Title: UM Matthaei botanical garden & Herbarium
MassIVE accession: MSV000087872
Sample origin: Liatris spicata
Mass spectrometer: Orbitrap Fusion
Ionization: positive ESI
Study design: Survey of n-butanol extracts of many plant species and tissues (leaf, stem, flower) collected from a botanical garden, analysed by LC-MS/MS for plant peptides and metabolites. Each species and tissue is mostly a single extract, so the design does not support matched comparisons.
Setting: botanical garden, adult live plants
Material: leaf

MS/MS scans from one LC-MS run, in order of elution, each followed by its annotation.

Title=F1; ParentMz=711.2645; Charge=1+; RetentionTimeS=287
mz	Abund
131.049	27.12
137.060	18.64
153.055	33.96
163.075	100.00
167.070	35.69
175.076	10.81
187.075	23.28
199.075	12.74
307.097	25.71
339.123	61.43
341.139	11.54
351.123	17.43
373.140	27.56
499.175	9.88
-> Composition C37H43O14+; not identified further.
Assigned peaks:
  131.049 = C9H7O+
  137.060 = C8H9O2+
  153.055 = C8H9O3+
  163.075 = C10H11O2+
  167.070 = C9H11O3+
  175.076 = C11H11O2+
  187.075 = C12H11O2+
  199.075 = C13H11O2+
  307.097 = C19H15O4+
  339.123 = C20H19O5+
  341.139 = C20H21O5+
  351.123 = C21H19O5+
  499.175 = C30H27O7+

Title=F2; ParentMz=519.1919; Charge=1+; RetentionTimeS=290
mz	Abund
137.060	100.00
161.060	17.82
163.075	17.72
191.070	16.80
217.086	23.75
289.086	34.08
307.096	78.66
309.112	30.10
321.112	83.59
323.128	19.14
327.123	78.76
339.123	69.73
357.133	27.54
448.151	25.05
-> Formula C25H23FN8O4 ([M+H]+), rings plus double bonds: 18. No structure assigned.
Assigned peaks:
  137.060 = C8H9O2+
  217.086 = C13H13O3+
  309.112 = C12H14FN6O3+
  327.123 = C12H16FN6O4+
  339.123 = C13H16FN6O4+
  357.133 = C19H15N7O+•
  448.151 = C25H18N7O2+

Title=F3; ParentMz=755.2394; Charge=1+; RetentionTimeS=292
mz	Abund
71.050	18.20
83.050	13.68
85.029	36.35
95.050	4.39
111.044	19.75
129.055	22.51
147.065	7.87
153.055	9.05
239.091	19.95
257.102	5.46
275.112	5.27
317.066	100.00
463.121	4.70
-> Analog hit: Kaempferol-3-Rhamnoside-4''-Rhamnoside-7-Rhamnoside | CC1OC(Oc2cc(O)c3c(=O)c(OC4OC(C)C(OC5OC(C)C(O)C(O)C5O)C(O)C4O)c(-c4ccc(O)cc4)oc3c2)C(O)C(O)C1O | [M+H]+ | delta +30.0106 | +CH2O. Formula C34H42O19, [M+H]+. Treat the relationship as a lead only.
Assigned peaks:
  71.050 = C4H7O+
  83.050 = C5H7O+
  85.029 = C4H5O2+
  111.044 = C6H7O2+
  129.055 = C6H9O3+
  147.065 = C6H11O4+
  153.055 = C8H9O3+
  239.091 = C12H15O5+
  257.102 = C12H17O6+
  317.066 = C16H13O7+

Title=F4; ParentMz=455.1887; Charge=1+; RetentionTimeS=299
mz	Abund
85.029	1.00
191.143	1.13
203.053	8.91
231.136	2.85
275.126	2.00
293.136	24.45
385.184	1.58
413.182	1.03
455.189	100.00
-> Likely formula C20H32O10 ([M+Na]+, ion C20H32NaO10+).
Assigned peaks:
  85.029 = C4H5O2+
  191.143 = C13H19O+
  203.053 = C6H12NaO6+
  231.136 = C13H20NaO2+
  275.126 = C14H20NaO4+
  293.136 = C14H22NaO5+
  385.184 = C17H30NaO8+
  413.182 = C20H29O9+
  455.189 = C20H32NaO10+ precursor

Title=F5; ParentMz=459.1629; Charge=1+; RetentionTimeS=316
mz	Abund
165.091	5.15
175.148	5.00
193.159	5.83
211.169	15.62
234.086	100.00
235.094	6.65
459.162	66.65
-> Likely formula C22H28O9 ([M+Na]+, ion C22H28NaO9+).
Ranked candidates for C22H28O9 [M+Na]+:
  COc1cc(C(=O)C(CO)Oc2c(OC)cc(CCCO)cc2OC)cc(OC)c1O (in silico): 0.17
  something else: 0.83
Assigned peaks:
  165.091 = C10H13O2+
  175.148 = C13H19+
  193.159 = C13H21O+
  211.169 = C13H23O2+
  234.086 = C11H15NaO4+•
  459.162 = C22H28NaO9+ precursor

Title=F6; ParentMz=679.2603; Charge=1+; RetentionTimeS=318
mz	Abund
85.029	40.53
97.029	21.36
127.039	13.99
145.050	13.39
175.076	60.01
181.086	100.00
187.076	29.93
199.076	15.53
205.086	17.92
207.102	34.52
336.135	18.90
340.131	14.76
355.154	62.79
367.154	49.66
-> Composition C33H43O15+; not identified further.
Assigned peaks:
  85.029 = C4H5O2+
  97.029 = C5H5O2+
  127.039 = C6H7O3+
  145.050 = C6H9O4+
  175.076 = C11H11O2+
  181.086 = C10H13O3+
  187.076 = C12H11O2+
  199.076 = C13H11O2+
  205.086 = C12H13O3+
  207.102 = C12H15O3+
  336.135 = C21H20O4+•
  340.131 = C20H20O5+•
  355.154 = C21H23O5+
  367.154 = C22H23O5+

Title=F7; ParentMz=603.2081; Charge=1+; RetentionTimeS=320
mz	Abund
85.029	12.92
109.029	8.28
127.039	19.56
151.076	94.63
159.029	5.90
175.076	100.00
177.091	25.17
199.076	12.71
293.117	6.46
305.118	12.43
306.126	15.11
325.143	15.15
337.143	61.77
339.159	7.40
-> Composition C30H35O13+; not identified further.
Assigned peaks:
  85.029 = C4H5O2+
  109.029 = C6H5O2+
  127.039 = C6H7O3+
  151.076 = C9H11O2+
  159.029 = C6H7O5+
  175.076 = C11H11O2+
  177.091 = C11H13O2+
  199.076 = C13H11O2+
  293.117 = C19H17O3+
  305.118 = C20H17O3+
  306.126 = C20H18O3+•
  337.143 = C21H21O4+
  339.159 = C21H23O4+

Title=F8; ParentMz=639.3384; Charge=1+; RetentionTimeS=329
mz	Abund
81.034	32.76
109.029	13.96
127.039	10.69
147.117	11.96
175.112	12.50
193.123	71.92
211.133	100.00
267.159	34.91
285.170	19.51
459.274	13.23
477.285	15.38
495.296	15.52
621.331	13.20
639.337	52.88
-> Best ion formula, uncertain: C33H51O12+. This ion alone may not settle the call.
Assigned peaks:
  81.034 = C5H5O+
  109.029 = C6H5O2+
  127.039 = C6H7O3+
  147.117 = C11H15+
  175.112 = C12H15O+
  193.123 = C12H17O2+
  211.133 = C12H19O3+
  267.159 = C15H23O4+
  285.170 = C15H25O5+
  459.274 = C27H39O6+
  477.285 = C27H41O7+
  495.296 = C27H43O8+
  639.337 = C33H51O12+ precursor
